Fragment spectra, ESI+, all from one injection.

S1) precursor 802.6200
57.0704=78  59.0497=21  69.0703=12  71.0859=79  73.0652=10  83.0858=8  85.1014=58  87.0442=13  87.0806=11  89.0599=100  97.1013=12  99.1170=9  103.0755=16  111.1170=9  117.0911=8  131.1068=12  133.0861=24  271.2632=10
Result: C41H88NO13+; most likely C41H84O13 as [M+NH4]+. No structure assigned. Confidence 0.92. It comes off at 5.8 min.
Peaks:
  57.0704: C4H9+
  59.0497: C3H7O+
  69.0703: C5H9+
  71.0859: C5H11+
  73.0652: C4H9O+
  83.0858: C6H11+
  85.1014: C6H13+
  87.0442: C4H7O2+
  87.0806: C5H11O+
  89.0599: C4H9O2+
  97.1013: C7H13+
  99.1170: C7H15+
  103.0755: C5H11O2+
  111.1170: C8H15+
  117.0911: C6H13O2+
  131.1068: C7H15O2+
  133.0861: C6H13O3+
  271.2632: C17H35O2+
Possible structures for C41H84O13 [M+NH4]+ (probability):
  CCCCCCCCCCCCOCC(C)OCC(C)OCC(C)OCC(C)OCC(C)OCCOCCOCCOCCOCCOCCOCCO (in silico) 0.14
  none of these 0.86

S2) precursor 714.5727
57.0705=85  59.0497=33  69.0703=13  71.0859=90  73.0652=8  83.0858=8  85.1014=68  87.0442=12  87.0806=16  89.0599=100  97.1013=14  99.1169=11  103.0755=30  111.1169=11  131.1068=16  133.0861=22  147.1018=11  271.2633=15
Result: C37H80NO11+; most likely C37H76O11 as [M+NH4]+. No structure assigned. Confidence 0.94. It comes off at 5.9 min.
Peaks:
  57.0705: C4H9+
  59.0497: C3H7O+
  69.0703: C5H9+
  71.0859: C5H11+
  73.0652: C4H9O+
  83.0858: C6H11+
  85.1014: C6H13+
  87.0442: C4H7O2+
  87.0806: C5H11O+
  97.1013: C7H13+
  99.1169: C7H15+
  103.0755: C5H11O2+
  111.1169: C8H15+
  131.1068: C7H15O2+
  147.1018: C7H15O3+
  271.2633: C17H35O2+

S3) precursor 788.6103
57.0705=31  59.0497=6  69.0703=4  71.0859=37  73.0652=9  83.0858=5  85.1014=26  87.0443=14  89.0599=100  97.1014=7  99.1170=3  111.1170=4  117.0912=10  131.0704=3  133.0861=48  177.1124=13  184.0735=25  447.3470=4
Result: C40H86NO13+; most likely C40H82O13 as [M+NH4]+. No structure assigned. Confidence 0.99. It comes off at 5.9 min.
Peaks:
  57.0705: C4H9+
  59.0497: C3H7O+
  71.0859: C5H11+
  73.0652: C4H9O+
  83.0858: C6H11+
  85.1014: C6H13+
  87.0443: C4H7O2+
  89.0599: C4H9O2+
  97.1014: C7H13+
  117.0912: C6H13O2+
  133.0861: C6H13O3+
  177.1124: C8H17O4+
  184.0735: C9H12O4+•
Possible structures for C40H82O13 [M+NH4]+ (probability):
  CCCCCCCCCCCCCCCCOCCOCCOCCOCCOCCOCCOCCOCCOCCOCCOCCOCCO 0.30
  none of these 0.70

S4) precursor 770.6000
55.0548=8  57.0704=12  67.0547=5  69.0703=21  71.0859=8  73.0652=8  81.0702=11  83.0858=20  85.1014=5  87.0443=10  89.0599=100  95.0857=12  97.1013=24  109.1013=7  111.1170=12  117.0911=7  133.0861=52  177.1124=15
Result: C40H84NO12+; most likely C40H80O12 as [M+NH4]+. No structure assigned. Confidence 0.97. It comes off at 5.9 min.
Peaks:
  55.0548: C4H7+
  57.0704: C4H9+
  67.0547: C5H7+
  69.0703: C5H9+
  71.0859: C5H11+
  73.0652: C4H9O+
  81.0702: C6H9+
  83.0858: C6H11+
  85.1014: C6H13+
  87.0443: C4H7O2+
  89.0599: C4H9O2+
  95.0857: C7H11+
  97.1013: C7H13+
  109.1013: C8H13+
  111.1170: C8H15+
  117.0911: C6H13O2+
  133.0861: C6H13O3+
  177.1124: C8H17O4+
Possible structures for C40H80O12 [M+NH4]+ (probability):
  CCCCCCCCC=CCCCCCCCCOCCOCCOCCOCCOCCOCCOCCOCCOCCOCCOCCO (in silico) 0.20
  none of these 0.80

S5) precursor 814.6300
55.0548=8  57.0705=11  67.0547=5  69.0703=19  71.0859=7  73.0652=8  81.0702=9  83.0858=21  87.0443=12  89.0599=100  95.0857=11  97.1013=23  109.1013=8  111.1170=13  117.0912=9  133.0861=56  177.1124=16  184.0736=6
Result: C42H88NO13+; most likely C42H84O13 as [M+NH4]+. No structure assigned. Class: Organooxygen compounds. Confidence 0.97. It comes off at 5.9 min.
Peaks:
  55.0548: C4H7+
  57.0705: C4H9+
  67.0547: C5H7+
  69.0703: C5H9+
  71.0859: C5H11+
  73.0652: C4H9O+
  81.0702: C6H9+
  83.0858: C6H11+
  87.0443: C4H7O2+
  89.0599: C4H9O2+
  95.0857: C7H11+
  97.1013: C7H13+
  109.1013: C8H13+
  111.1170: C8H15+
  117.0912: C6H13O2+
  133.0861: C6H13O3+
  177.1124: C8H17O4+
Possible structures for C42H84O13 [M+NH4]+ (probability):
  CCCCCCCCC=CCCCCCCCCOCCOCCOCCOCCOCCOCCOCCOCCOCCOCCOCCOCCO (in silico) 0.14
  none of these 0.86

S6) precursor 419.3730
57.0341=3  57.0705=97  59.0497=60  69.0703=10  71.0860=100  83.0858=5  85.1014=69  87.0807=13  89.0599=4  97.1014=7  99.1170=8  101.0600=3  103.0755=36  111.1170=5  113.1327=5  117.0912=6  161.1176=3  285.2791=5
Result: C24H51O5+; most likely C24H50O5 as [M+H]+. No structure assigned. Confidence 0.92. It comes off at 5.9 min.
Peaks:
  57.0705: C4H9+
  59.0497: C3H7O+
  69.0703: C5H9+
  71.0860: C5H11+
  83.0858: C6H11+
  85.1014: C6H13+
  87.0807: C5H11O+
  97.1014: C7H13+
  99.1170: C7H15+
  103.0755: C5H11O2+
  111.1170: C8H15+
  113.1327: C8H17+
  117.0912: C6H13O2+
  285.2791: C18H37O2+
Possible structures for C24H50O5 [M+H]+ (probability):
  CCCCCCCCCCCCOCC(C)OCC(C)OCC(C)OCC(C)O 0.09
  CCCCCCCCCCCCCOCC(C)OCC(C)OCC(C)OCCO (in silico) 0.03
  none of these 0.88

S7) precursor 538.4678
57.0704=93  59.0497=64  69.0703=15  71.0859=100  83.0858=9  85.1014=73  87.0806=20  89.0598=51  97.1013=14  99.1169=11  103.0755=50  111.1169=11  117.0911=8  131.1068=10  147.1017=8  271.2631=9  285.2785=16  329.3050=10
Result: C29H64NO7+; most likely C29H60O7 as [M+NH4]+. No structure assigned. Confidence 0.92. It comes off at 6.0 min.
Peaks:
  57.0704: C4H9+
  59.0497: C3H7O+
  69.0703: C5H9+
  71.0859: C5H11+
  83.0858: C6H11+
  85.1014: C6H13+
  87.0806: C5H11O+
  97.1013: C7H13+
  99.1169: C7H15+
  103.0755: C5H11O2+
  111.1169: C8H15+
  117.0911: C6H13O2+
  131.1068: C7H15O2+
  147.1017: C7H15O3+
  271.2631: C17H35O2+
  285.2785: C18H37O2+
Possible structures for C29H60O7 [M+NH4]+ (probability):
  CCCCCCCCCCCCCOCC(C)OCC(C)OCC(C)OCC(C)OCCOCCO 0.25
  CCCCCCCCCCCCCCOCC(C)OCC(C)OCC(C)OCCOCCOCCO 0.04
  CCCCCCCCCCCCCCCOCC(C)OCC(C)OCCOCCOCCOCCO 0.03
  none of these 0.68

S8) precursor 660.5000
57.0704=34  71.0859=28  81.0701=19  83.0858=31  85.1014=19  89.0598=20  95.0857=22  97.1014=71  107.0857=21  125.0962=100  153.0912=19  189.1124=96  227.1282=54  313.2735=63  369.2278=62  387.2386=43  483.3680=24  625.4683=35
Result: The ion is C34H71NNaO9+. This ion alone may not settle the call. Confidence 0.93. It comes off at 6.0 min.
Peaks:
  57.0704: C4H9+
  71.0859: C5H11+
  81.0701: C6H9+
  83.0858: C6H11+
  85.1014: C6H13+
  95.0857: C7H11+
  97.1014: C7H13+
  107.0857: C8H11+
  153.0912: C9H13O2+
  189.1124: C9H17O4+
  227.1282: C12H19O4+
  313.2735: C19H37O3+
  483.3680: C26H52NaO6+

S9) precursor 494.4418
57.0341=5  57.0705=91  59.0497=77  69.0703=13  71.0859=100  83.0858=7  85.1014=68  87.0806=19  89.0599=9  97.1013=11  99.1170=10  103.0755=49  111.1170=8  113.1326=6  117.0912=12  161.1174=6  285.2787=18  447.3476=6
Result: C27H60NO6+; most likely C27H56O6 as [M+NH4]+. No structure assigned. Confidence 0.97. It comes off at 6.0 min.
Peaks:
  57.0341: C3H5O+
  57.0705: C4H9+
  59.0497: C3H7O+
  69.0703: C5H9+
  71.0859: C5H11+
  83.0858: C6H11+
  85.1014: C6H13+
  87.0806: C5H11O+
  97.1013: C7H13+
  99.1170: C7H15+
  103.0755: C5H11O2+
  111.1170: C8H15+
  113.1326: C8H17+
  117.0912: C6H13O2+
  161.1174: C8H17O3+
Possible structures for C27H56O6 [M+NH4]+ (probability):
  CCCCCCCCCCCCOCC(C)OCC(C)OCC(C)OCC(C)OCC(C)O (in silico) 0.19
  CCCCCCCCCCCCOC(C)COC(C)COC(C)COC(C)COC(C)CO 0.12
  none of these 0.69

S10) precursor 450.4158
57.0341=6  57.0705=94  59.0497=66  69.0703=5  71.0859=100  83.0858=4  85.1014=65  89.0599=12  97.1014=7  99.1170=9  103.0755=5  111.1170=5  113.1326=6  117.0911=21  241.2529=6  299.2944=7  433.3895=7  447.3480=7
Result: C25H56NO5+; most likely C25H52O5 as [M+NH4]+. No structure assigned. Confidence 0.93. It comes off at 6.1 min.
Peaks:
  57.0341: C3H5O+
  57.0705: C4H9+
  59.0497: C3H7O+
  69.0703: C5H9+
  71.0859: C5H11+
  83.0858: C6H11+
  85.1014: C6H13+
  97.1014: C7H13+
  99.1170: C7H15+
  103.0755: C5H11O2+
  111.1170: C8H15+
  113.1326: C8H17+
  117.0911: C6H13O2+
  241.2529: C16H33O+
  433.3895: C25H53O5+
Possible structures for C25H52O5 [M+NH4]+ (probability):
  CCCCCCCCCCCCCOCC(C)OCC(C)OCC(C)OCC(C)O (in silico) 0.19
  none of these 0.81

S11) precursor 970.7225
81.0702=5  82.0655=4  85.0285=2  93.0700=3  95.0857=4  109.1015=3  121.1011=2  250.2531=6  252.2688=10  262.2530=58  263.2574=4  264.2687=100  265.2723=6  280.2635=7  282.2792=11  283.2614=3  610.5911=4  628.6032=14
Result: C54H100NO13+; most likely C54H99NO13 as [M+H]+. No structure assigned. Confidence 0.97. It comes off at 6.1 min.
Peaks:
  81.0702: C6H9+
  250.2531: C17H32N+
  252.2688: C17H34N+
  262.2530: C18H32N+
  264.2687: C18H34N+
  280.2635: C18H34NO+
  282.2792: C18H36NO+
  610.5911: C42H76NO+
  628.6032: C42H78NO2+

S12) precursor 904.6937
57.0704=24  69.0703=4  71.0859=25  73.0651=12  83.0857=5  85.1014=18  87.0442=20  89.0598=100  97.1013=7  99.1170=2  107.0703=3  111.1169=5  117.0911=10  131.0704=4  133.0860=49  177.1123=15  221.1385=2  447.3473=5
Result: C46H98NO15+; most likely C46H94O15 as [M+NH4]+. No structure assigned. Confidence 0.93. It comes off at 6.2 min.
Peaks:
  57.0704: C4H9+
  69.0703: C5H9+
  71.0859: C5H11+
  73.0651: C4H9O+
  83.0857: C6H11+
  85.1014: C6H13+
  87.0442: C4H7O2+
  89.0598: C4H9O2+
  97.1013: C7H13+
  111.1169: C8H15+
  117.0911: C6H13O2+
  133.0860: C6H13O3+
  177.1123: C8H17O4+
  447.3473: C28H47O4+
Possible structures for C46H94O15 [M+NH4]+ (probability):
  CCCCCCCCCCCCCCCCCCOCCOCCOCCOCCOCCOCCOCCOCCOCCOCCOCCOCCOCCOCCO 0.49
  none of these 0.51

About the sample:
Sample origin: Homo sapiens
MS platform: Q Exactive
Study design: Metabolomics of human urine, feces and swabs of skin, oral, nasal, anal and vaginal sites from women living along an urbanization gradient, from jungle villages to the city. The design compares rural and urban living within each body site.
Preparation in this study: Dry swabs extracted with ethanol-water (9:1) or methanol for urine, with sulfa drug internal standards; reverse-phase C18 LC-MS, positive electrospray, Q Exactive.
Material: nasal cavity
Method: C18 positive ESI, Q Exactive
Extract: ethanol-water (9:1)
Clinical group: healthy
Dataset: Amerindians UrbanizationGradient
Keywords: feces, urine, skin, urban
